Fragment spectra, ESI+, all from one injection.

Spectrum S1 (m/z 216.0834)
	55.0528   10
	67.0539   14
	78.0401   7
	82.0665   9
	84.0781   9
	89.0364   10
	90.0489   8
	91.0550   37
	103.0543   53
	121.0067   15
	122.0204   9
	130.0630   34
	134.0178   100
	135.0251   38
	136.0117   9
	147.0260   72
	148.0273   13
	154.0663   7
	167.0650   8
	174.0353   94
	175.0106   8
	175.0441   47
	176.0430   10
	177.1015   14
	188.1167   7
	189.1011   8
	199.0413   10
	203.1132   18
Ion formula C13H14NS+; adduct and structure open. Estimated probability 0.93. Elutes at 1.1 min.
Chance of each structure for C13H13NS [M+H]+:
2-but-3-enyl-4-phenyl-1,3-thiazole, C=CCCc1nc(-c2ccccc2)cs1 (14%)
2-(cyclopropylmethyl)-4-phenyl-1,3-thiazole, c1ccc(-c2csc(CC3CC3)n2)cc1 (6%)
other (80%)
Peak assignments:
154.0663 C11H8N+ loss of C2H6S
147.0260 C9H7S+ loss of C4H7N
135.0251 C8H7S+ loss of C5H7N
103.0543 C8H7+
91.0550 C7H7+
82.0665 C5H8N+
67.0539 C5H7+
55.0528 C4H7+

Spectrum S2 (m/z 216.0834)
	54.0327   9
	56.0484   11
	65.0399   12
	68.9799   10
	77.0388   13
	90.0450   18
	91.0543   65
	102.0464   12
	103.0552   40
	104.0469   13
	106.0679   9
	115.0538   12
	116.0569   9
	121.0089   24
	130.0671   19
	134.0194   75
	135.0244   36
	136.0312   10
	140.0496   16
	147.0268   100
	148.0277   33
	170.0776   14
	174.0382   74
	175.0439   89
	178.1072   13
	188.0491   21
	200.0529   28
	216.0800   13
Ion formula C13H14NS+; adduct and structure open. Estimated probability 0.93. Elutes at 1.1 min.
Chance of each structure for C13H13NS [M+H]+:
2-but-3-enyl-4-phenyl-1,3-thiazole, C=CCCc1nc(-c2ccccc2)cs1 (14%)
2-(cyclopropylmethyl)-4-phenyl-1,3-thiazole, c1ccc(-c2csc(CC3CC3)n2)cc1 (6%)
other (80%)
Peak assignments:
200.0529 C12H10NS+ loss of CH4
174.0382 C10H8NS+ loss of C3H6
147.0268 C9H7S+ loss of C4H7N
140.0496 C10H6N+ loss of C3H8S
115.0538 C9H7+
103.0552 C8H7+
91.0543 C7H7+
77.0388 C6H5+
68.9799 C3HS+
65.0399 C5H5+
56.0484 C3H6N+
54.0327 C3H4N+

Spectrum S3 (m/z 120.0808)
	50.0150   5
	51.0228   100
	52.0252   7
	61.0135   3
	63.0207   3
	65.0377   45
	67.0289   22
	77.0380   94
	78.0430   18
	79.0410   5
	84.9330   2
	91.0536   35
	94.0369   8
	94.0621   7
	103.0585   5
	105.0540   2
Ion formula C8H10N+; adduct and structure open. Class: Benzene and substituted derivatives. Estimated probability 1.00. Elutes at 1.4 min.
Peak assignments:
91.0536 C7H7+ loss of CH3N
77.0380 C6H5+ loss of C2H5N
65.0377 C5H5+ loss of C3H5N
51.0228 C4H3+ loss of C4H7N

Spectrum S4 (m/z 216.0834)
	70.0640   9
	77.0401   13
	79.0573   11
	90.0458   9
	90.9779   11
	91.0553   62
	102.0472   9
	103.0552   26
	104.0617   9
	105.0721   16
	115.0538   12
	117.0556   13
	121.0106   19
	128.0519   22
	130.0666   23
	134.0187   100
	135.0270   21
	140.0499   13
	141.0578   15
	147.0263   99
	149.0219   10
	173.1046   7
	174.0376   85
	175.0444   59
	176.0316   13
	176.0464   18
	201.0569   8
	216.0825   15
Ion formula probably C13H14NS+. Estimated probability 0.56. Elutes at 1.1 min.
Peak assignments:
216.0825 C13H14NS+ precursor
174.0376 C10H8NS+ loss of C3H6
147.0263 C9H7S+ loss of C4H7N
140.0499 C10H6N+ loss of C3H8S
135.0270 C8H7S+ loss of C5H7N
128.0519 C6H10NS+ loss of C7H4
121.0106 C7H5S+ loss of C6H9N
115.0538 C9H7+
103.0552 C8H7+
91.0553 C7H7+
70.0640 C4H8N+

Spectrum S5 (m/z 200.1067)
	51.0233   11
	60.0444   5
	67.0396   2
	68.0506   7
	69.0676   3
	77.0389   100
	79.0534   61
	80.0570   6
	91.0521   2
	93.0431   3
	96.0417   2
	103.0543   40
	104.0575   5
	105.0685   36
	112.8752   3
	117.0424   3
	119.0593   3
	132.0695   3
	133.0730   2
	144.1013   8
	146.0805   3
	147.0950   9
Ion formula C13H14NO+; adduct and structure open. Estimated probability 0.99. Elutes at 1.1 min.
Peak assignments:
105.0685 C8H9+ loss of C5H5NO
103.0543 C8H7+ loss of C5H7NO
79.0534 C6H7+
77.0389 C6H5+
68.0506 C4H6N+
60.0444 C2H6NO+
51.0233 C4H3+

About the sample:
Source given for the study: Marine sponges, algae and tunicates
Study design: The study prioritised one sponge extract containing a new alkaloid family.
This injection: method: UPLC-QTOF MS/MS, Agilent 6545; material: marine sponge n-BuOH extract; extract: n-BuOH partition of EtOH extract
Title: Marine Specimens Lab
MassIVE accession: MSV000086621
